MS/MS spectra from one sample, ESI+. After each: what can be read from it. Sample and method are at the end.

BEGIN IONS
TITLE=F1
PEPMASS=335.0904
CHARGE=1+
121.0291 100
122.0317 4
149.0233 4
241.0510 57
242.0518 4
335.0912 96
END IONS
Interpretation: Best ion formula, uncertain: C20H15O5+. Eluted at 794 s. Collision energy 30.
Peak formulas, by exact mass: 335.0912 C20H15O5+ precursor; 241.0510 C14H9O4+ (C6H6O lost); 149.0233 C8H5O3+; 121.0291 C7H5O2+

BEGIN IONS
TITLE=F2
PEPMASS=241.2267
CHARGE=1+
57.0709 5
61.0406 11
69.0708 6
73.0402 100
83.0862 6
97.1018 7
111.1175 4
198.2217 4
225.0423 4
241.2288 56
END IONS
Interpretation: Likely formula C14H28N2O ([M+H]+, ion C14H29N2O+). Eluted at 794 s. Collision energy 30.
Peak formulas, by exact mass: 241.2288 C14H29N2O+ precursor; 198.2217 C13H28N+ (HNCO lost); 111.1175 C8H15+; 97.1018 C7H13+; 83.0862 C6H11+; 73.0402 C2H5N2O+; 69.0708 C5H9+; 57.0709 C4H9+
Chance of each structure for C14H28N2O [M+H]+: 4-undecylimidazolidin-2-one, CCCCCCCCCCCC1CNC(=O)N1: 8%; 5,5-dipentyl-1,3-diazinan-2-one, CCCCCC1(CCCCC)CNC(=O)NC1: 7%; 4,5,6-tri(propan-2-yl)-1,3-diazepan-2-one, CC(C)C1CNC(=O)NC(C(C)C)C1C(C)C: 4%; CCCCCC1(CCCCC)CCNC(=O)N1 (in silico): 3%; other: 78%

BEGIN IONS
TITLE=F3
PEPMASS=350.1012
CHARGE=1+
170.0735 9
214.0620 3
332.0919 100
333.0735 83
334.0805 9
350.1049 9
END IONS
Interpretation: Likely formula C20H15NO5 ([M+H]+, ion C20H16NO5+). Likely class: Benzene and substituted derivatives. Eluted at 797 s. Collision energy 30.
Peak formulas, by exact mass: 350.1049 C20H16NO5+ precursor; 332.0919 C20H14NO4+ (H2O lost)
Chance of each structure for C20H15NO5 [M+H]+: NC(=O)c1ccc(Oc2ccc(Oc3ccc(C(=O)O)cc3)cc2)cc1 (in silico): 15%; other: 85%

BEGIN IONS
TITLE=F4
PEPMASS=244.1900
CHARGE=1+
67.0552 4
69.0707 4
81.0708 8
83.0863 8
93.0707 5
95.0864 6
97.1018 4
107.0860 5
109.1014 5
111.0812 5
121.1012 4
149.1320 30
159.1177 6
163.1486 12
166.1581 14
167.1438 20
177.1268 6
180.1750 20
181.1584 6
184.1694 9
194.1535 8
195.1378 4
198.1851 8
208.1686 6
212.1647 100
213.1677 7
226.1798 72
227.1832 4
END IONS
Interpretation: Likely formula C13H25NO3 ([M+H]+, ion C13H26NO3+). Likely class: Fatty Acyls. Eluted at 798 s. Collision energy 30.
Peak formulas, by exact mass: 212.1647 C12H22NO2+ (CH4O lost); 198.1851 C12H24NO+ (CH2O2 lost); 184.1694 C11H22NO+ (C2H4O2 lost); 181.1584 C12H21O+ (CH5NO2 lost); 180.1750 C12H22N+ (CH2O2 + H2O lost); 167.1438 C11H19O+ (C2H7NO2 lost); 163.1486 C12H19+ (CH7NO3 lost); 159.1177 C12H15+ (CH11NO3 lost); 149.1320 C11H17+ (C2H9NO3 lost); 121.1012 C9H13+; 111.0812 C7H11O+; 109.1014 C8H13+; 107.0860 C8H11+; 97.1018 C7H13+; 95.0864 C7H11+; 93.0707 C7H9+; 83.0863 C6H11+; 81.0708 C6H9+; 69.0707 C5H9+

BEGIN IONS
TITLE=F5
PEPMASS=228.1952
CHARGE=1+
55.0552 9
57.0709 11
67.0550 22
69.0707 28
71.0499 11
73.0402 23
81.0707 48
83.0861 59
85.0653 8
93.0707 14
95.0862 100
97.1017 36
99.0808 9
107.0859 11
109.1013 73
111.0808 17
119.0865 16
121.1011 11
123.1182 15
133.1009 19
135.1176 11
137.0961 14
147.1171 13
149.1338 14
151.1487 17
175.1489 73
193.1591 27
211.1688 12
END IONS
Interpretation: The ion is C13H26NO2+. Likely class: Fatty Acyls. Eluted at 799 s. Collision energy 30.
Peak formulas, by exact mass: 193.1591 C13H21O+ (H2O + NH3 lost); 175.1489 C13H19+ (2 H2O + NH3 lost); 151.1487 C11H19+ (C2H7NO2 lost); 149.1338 C11H17+ (C2H9NO2 lost); 147.1171 C11H15+ (C2H11NO2 lost); 135.1176 C10H15+ (C3H11NO2 lost); 133.1009 C10H13+ (C3H13NO2 lost); 123.1182 C9H15+; 121.1011 C9H13+; 119.0865 C9H11+; 111.0808 C7H11O+; 109.1013 C8H13+; 107.0859 C8H11+; 99.0808 C6H11O+; 97.1017 C7H13+; 95.0862 C7H11+; 93.0707 C7H9+; 85.0653 C5H9O+; 83.0861 C6H11+; 81.0707 C6H9+; 71.0499 C4H7O+; 69.0707 C5H9+; 67.0550 C5H7+; 57.0709 C4H9+; 55.0552 C4H7+

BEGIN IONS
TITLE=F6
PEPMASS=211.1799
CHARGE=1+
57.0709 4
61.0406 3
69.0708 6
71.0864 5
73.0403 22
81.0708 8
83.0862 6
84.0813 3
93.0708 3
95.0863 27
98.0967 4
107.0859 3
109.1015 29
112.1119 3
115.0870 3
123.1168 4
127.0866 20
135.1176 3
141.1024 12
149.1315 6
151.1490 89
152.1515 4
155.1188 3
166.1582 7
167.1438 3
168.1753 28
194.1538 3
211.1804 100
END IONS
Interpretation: Likely formula C12H22N2O ([M+H]+, ion C12H23N2O+). Eluted at 799 s. Collision energy 30.
Peak formulas, by exact mass: 211.1804 C12H23N2O+ precursor; 168.1753 C11H22N+ (HNCO lost); 151.1490 C11H19+ (CH4N2O lost); 141.1024 C7H13N2O+ (C5H10 lost); 127.0866 C6H11N2O+ (C6H12 lost); 123.1168 C9H15+ (C3H8N2O lost); 109.1015 C8H13+; 98.0967 C6H12N+; 95.0863 C7H11+; 83.0862 C6H11+; 81.0708 C6H9+; 73.0403 C2H5N2O+; 71.0864 C5H11+; 69.0708 C5H9+; 57.0709 C4H9+

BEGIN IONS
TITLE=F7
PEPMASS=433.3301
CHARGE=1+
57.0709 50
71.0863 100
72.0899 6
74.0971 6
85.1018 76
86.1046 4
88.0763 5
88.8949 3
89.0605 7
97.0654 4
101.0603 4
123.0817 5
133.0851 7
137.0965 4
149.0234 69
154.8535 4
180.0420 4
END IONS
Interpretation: The ion is C27H45O4+. Likely class: Benzene and substituted derivatives. Eluted at 807 s. Collision energy 30.
Peak formulas, by exact mass: 149.0234 C8H5O3+; 123.0817 C8H11O+; 85.1018 C6H13+; 71.0863 C5H11+; 57.0709 C4H9+

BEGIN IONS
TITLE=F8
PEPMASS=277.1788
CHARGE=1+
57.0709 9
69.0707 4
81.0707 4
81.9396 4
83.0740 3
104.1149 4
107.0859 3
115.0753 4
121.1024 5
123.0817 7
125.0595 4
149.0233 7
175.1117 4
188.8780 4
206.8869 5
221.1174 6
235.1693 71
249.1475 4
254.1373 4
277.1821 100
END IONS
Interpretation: The ion is C17H25O3+. Eluted at 808 s. Collision energy 30.
Peak formulas, by exact mass: 277.1821 C17H25O3+ precursor; 235.1693 C15H23O2+ (C2H2O lost); 221.1174 C13H17O3+ (C4H8 lost); 175.1117 C12H15O+; 149.0233 C8H5O3+; 125.0595 C7H9O2+; 123.0817 C8H11O+; 121.1024 C9H13+; 115.0753 C6H11O2+; 107.0859 C8H11+; 81.0707 C6H9+; 69.0707 C5H9+; 57.0709 C4H9+
Chance of each structure for C17H24O3 [M+H]+: (2,6-ditert-butyl-4-formylphenyl) acetate, CC(=O)Oc1c(C(C)(C)C)cc(C=O)cc1C(C)(C)C: 13%; other: 87%

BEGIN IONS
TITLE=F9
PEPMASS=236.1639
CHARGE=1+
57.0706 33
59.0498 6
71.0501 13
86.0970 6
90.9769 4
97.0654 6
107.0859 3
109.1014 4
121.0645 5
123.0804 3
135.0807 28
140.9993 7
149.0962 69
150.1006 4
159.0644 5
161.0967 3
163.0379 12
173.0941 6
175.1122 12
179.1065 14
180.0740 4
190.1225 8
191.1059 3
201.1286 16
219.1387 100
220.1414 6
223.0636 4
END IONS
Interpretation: Likely formula C14H18O2 ([M+NH4]+, ion C14H22NO2+). Eluted at 810 s. Collision energy 30.
Peak formulas, by exact mass: 219.1387 C14H19O2+ (NH3 lost); 201.1286 C14H17O+ (H2O + NH3 lost); 190.1225 C12H16NO+ (C2H6O lost); 179.1065 C11H15O2+ (C3H7N lost); 175.1122 C12H15O+ (C2H7NO lost); 149.0962 C10H13O+ (C4H9NO lost); 135.0807 C9H11O+; 121.0645 C8H9O+; 97.0654 C6H9O+; 71.0501 C4H7O+; 59.0498 C3H7O+; 57.0706 C4H9+

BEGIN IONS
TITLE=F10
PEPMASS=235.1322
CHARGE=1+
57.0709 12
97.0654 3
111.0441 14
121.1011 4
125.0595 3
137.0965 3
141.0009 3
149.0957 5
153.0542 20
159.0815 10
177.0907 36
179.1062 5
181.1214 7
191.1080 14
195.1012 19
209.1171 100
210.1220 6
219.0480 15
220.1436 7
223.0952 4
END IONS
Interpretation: The ion is C14H19O3+. Eluted at 818 s. Collision energy 30.
Peak formulas, by exact mass: 209.1171 C12H17O3+ (C2H2 lost); 191.1080 C12H15O2+ (C2H4O lost); 177.0907 C11H13O2+ (C3H6O lost); 159.0815 C11H11O+ (C3H8O2 lost); 153.0542 C8H9O3+ (C6H10 lost); 149.0957 C10H13O+ (C4H6O2 lost); 111.0441 C6H7O2+; 57.0709 C4H9+

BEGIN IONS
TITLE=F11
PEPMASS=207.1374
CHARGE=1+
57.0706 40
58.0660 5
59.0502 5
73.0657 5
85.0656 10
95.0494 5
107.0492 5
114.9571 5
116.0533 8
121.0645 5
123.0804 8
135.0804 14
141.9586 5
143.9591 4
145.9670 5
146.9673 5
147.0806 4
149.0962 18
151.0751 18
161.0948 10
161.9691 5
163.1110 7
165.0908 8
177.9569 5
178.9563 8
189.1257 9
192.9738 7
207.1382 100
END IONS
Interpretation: Likely formula C13H18O2 ([M+H]+, ion C13H19O2+). Eluted at 819 s. Collision energy 30.
Peak formulas, by exact mass: 207.1382 C13H19O2+ precursor; 165.0908 C10H13O2+ (C3H6 lost); 151.0751 C9H11O2+ (C4H8 lost); 149.0962 C10H13O+ (C3H6O lost); 147.0806 C10H11O+ (C3H8O lost); 135.0804 C9H11O+ (C4H8O lost); 123.0804 C8H11O+ (C5H8O lost); 121.0645 C8H9O+ (C5H10O lost); 107.0492 C7H7O+; 95.0494 C6H7O+; 85.0656 C5H9O+; 73.0657 C4H9O+; 59.0502 C3H7O+; 57.0706 C4H9+

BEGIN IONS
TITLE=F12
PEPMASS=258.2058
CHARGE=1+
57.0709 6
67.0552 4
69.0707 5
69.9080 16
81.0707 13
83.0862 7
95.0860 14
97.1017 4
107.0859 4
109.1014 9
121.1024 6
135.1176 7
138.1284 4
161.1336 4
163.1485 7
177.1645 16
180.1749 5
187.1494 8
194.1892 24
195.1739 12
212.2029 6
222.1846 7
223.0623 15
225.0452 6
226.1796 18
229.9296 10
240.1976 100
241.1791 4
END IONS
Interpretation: Likely formula C14H27NO3 ([M+H]+, ion C14H28NO3+). Likely class: Fatty Acyls. Eluted at 820 s. Collision energy 30.
Peak formulas, by exact mass: 240.1976 C14H26NO2+ (H2O lost); 187.1494 C14H19+ (H9NO3 lost); 180.1749 C12H22N+ (C2H6O3 lost); 177.1645 C13H21+ (CH7NO3 lost); 163.1485 C12H19+ (C2H9NO3 lost); 161.1336 C12H17+ (C2H11NO3 lost); 138.1284 C9H16N+; 135.1176 C10H15+; 121.1024 C9H13+; 109.1014 C8H13+; 107.0859 C8H11+; 97.1017 C7H13+; 95.0860 C7H11+; 83.0862 C6H11+; 81.0707 C6H9+; 69.0707 C5H9+; 57.0709 C4H9+
Chance of each structure for C14H27NO3 [M+H]+: 14-amino-14-oxotetradecanoic acid, NC(=O)CCCCCCCCCCCCC(=O)O (in silico): 12%; 14-amino-7-oxotetradecanoic acid, NCCCCCCCC(=O)CCCCCC(=O)O: 6%; other: 82%

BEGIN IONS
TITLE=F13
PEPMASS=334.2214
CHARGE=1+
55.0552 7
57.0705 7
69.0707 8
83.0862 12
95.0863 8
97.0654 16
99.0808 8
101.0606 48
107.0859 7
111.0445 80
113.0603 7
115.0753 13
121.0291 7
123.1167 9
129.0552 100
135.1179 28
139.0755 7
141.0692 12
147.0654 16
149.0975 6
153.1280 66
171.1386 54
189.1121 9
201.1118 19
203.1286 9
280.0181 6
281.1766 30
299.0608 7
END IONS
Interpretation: Likely formula C16H28O6 ([M+NH4]+, ion C16H32NO6+). Eluted at 825 s. Collision energy 30.
Peak formulas, by exact mass: 281.1766 C16H25O4+ (2 H2O + NH3 lost); 203.1286 C10H19O4+; 201.1118 C10H17O4+; 189.1121 C9H17O4+; 171.1386 C10H19O2+; 153.1280 C10H17O+; 149.0975 C10H13O+; 147.0654 C6H11O4+; 139.0755 C8H11O2+; 135.1179 C10H15+; 129.0552 C6H9O3+; 123.1167 C9H15+; 121.0291 C7H5O2+; 115.0753 C6H11O2+; 113.0603 C6H9O2+; 111.0445 C6H7O2+; 107.0859 C8H11+; 101.0606 C5H9O2+; 99.0808 C6H11O+; 97.0654 C6H9O+; 95.0863 C7H11+; 83.0862 C6H11+; 69.0707 C5H9+; 57.0705 C4H9+; 55.0552 C4H7+
Chance of each structure for C16H28O6 [M+NH4]+: O=C(O)CCCCCCCCCOC(=O)CCCCC(=O)O (in silico): 13%; other: 87%

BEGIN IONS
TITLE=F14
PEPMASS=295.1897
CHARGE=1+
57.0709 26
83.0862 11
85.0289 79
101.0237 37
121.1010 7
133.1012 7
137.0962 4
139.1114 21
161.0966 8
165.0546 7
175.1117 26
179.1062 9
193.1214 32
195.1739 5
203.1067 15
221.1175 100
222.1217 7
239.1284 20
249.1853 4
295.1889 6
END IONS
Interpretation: The ion is C17H27O4+. Eluted at 826 s. Collision energy 30.
Peak formulas, by exact mass: 295.1889 C17H27O4+ precursor; 239.1284 C13H19O4+ (C4H8 lost); 221.1175 C13H17O3+ (C4H10O lost); 175.1117 C12H15O+; 165.0546 C9H9O3+; 161.0966 C11H13O+; 139.1114 C9H15O+; 133.1012 C10H13+; 121.1010 C9H13+; 101.0237 C4H5O3+; 85.0289 C4H5O2+; 83.0862 C6H11+; 57.0709 C4H9+

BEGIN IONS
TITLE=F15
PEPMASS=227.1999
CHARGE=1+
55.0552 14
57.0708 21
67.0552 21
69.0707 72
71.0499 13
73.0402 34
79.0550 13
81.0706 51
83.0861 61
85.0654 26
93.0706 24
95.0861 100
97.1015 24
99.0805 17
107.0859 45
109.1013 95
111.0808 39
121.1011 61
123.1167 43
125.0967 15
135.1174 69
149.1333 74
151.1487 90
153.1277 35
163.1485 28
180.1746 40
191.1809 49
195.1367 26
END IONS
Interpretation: Likely formula C14H26O2 ([M+H]+, ion C14H27O2+). Eluted at 826 s. Collision energy 30.
Peak formulas, by exact mass: 191.1809 C14H23+ (2 H2O lost); 163.1485 C12H19+ (C2H8O2 lost); 153.1277 C10H17O+ (C4H10O lost); 151.1487 C11H19+ (C3H8O2 lost); 149.1333 C11H17+ (C3H10O2 lost); 125.0967 C8H13O+; 123.1167 C9H15+; 121.1011 C9H13+; 111.0808 C7H11O+; 109.1013 C8H13+; 107.0859 C8H11+; 99.0805 C6H11O+; 97.1015 C7H13+; 95.0861 C7H11+; 93.0706 C7H9+; 85.0654 C5H9O+; 83.0861 C6H11+; 81.0706 C6H9+; 79.0550 C6H7+; 71.0499 C4H7O+; 69.0707 C5H9+; 67.0552 C5H7+; 57.0708 C4H9+; 55.0552 C4H7+

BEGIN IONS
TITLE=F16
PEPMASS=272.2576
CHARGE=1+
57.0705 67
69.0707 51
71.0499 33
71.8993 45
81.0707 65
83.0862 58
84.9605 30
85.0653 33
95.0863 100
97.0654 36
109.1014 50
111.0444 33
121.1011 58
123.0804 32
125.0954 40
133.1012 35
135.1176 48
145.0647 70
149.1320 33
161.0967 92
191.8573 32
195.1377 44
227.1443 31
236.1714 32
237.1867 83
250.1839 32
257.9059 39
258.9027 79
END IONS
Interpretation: The ion is C16H34NO2+. Eluted at 829 s. Collision energy 30.
Peak formulas, by exact mass: 149.1320 C11H17+; 135.1176 C10H15+; 133.1012 C10H13+; 123.0804 C8H11O+; 121.1011 C9H13+; 109.1014 C8H13+; 97.0654 C6H9O+; 95.0863 C7H11+; 85.0653 C5H9O+; 83.0862 C6H11+; 81.0707 C6H9+; 71.0499 C4H7O+; 69.0707 C5H9+; 57.0705 C4H9+

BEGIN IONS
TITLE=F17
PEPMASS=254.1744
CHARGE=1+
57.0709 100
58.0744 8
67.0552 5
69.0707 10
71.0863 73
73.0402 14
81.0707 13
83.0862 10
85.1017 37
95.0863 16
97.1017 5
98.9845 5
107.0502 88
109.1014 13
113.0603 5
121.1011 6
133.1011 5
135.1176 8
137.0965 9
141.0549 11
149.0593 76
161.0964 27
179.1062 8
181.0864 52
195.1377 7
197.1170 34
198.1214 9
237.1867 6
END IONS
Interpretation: Likely formula C14H20O3 ([M+NH4]+, ion C14H24NO3+). Eluted at 829 s. Collision energy 30.
Peak formulas, by exact mass: 197.1170 C11H17O3+ (C3H7N lost); 195.1377 C12H19O2+ (C2H5NO lost); 181.0864 C10H13O3+ (C4H11N lost); 161.0964 C11H13O+ (C3H11NO2 lost); 141.0549 C7H9O3+; 137.0965 C9H13O+; 135.1176 C10H15+; 133.1011 C10H13+; 121.1011 C9H13+; 113.0603 C6H9O2+; 109.1014 C8H13+; 107.0502 C7H7O+; 97.1017 C7H13+; 95.0863 C7H11+; 85.1017 C6H13+; 83.0862 C6H11+; 81.0707 C6H9+; 71.0863 C5H11+; 69.0707 C5H9+; 67.0552 C5H7+; 57.0709 C4H9+
Chance of each structure for C14H20O3 [M+NH4]+: methyl 3-[4-[(2-methylpropan-2-yl)oxy]phenyl]propanoate, COC(=O)CCc1ccc(OC(C)(C)C)cc1: 29%; other: 71%

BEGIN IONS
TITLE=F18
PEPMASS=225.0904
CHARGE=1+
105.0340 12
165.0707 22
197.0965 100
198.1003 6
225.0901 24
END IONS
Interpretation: The ion is C15H13O2+. Eluted at 831 s. Collision energy 30.
Peak formulas, by exact mass: 225.0901 C15H13O2+ precursor; 197.0965 C14H13O+ (CO lost); 165.0707 C13H9+ (C2H4O2 lost); 105.0340 C7H5O+

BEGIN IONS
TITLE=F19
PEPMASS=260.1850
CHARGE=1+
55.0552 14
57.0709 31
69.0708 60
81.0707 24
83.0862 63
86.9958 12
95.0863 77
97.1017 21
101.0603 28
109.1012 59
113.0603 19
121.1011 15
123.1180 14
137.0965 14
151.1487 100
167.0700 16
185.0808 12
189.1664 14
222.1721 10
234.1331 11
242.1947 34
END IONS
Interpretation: The ion is C13H26NO4+. Eluted at 832 s. Collision energy 30.
Peak formulas, by exact mass: 151.1487 C11H19+; 137.0965 C9H13O+; 123.1180 C9H15+; 121.1011 C9H13+; 113.0603 C6H9O2+; 109.1012 C8H13+; 101.0603 C5H9O2+; 97.1017 C7H13+; 95.0863 C7H11+; 83.0862 C6H11+; 81.0707 C6H9+; 69.0708 C5H9+; 57.0709 C4H9+; 55.0552 C4H7+

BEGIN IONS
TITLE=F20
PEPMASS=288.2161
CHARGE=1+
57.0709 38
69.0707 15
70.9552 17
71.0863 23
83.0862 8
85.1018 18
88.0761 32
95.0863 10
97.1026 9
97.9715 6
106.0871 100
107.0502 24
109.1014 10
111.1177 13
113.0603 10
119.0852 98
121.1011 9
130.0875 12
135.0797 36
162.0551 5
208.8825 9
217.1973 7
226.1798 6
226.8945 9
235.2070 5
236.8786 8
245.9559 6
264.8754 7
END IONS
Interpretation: The ion is C15H30NO4+. Eluted at 836 s. Collision energy 30.
Peak formulas, by exact mass: 130.0875 C6H12NO2+; 121.1011 C9H13+; 119.0852 C9H11+; 113.0603 C6H9O2+; 111.1177 C8H15+; 109.1014 C8H13+; 107.0502 C7H7O+; 106.0871 C4H12NO2+; 95.0863 C7H11+; 88.0761 C4H10NO+; 85.1018 C6H13+; 83.0862 C6H11+; 71.0863 C5H11+; 69.0707 C5H9+; 57.0709 C4H9+

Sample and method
Organism: Homo sapiens
MS platform: Agilent 6545 QTOF
Genotype: KDM2B knockdown (shKDM2B)
Strain: MDA-MB-231
Extract: 80% methanol
Material: breast cancer cells
Sample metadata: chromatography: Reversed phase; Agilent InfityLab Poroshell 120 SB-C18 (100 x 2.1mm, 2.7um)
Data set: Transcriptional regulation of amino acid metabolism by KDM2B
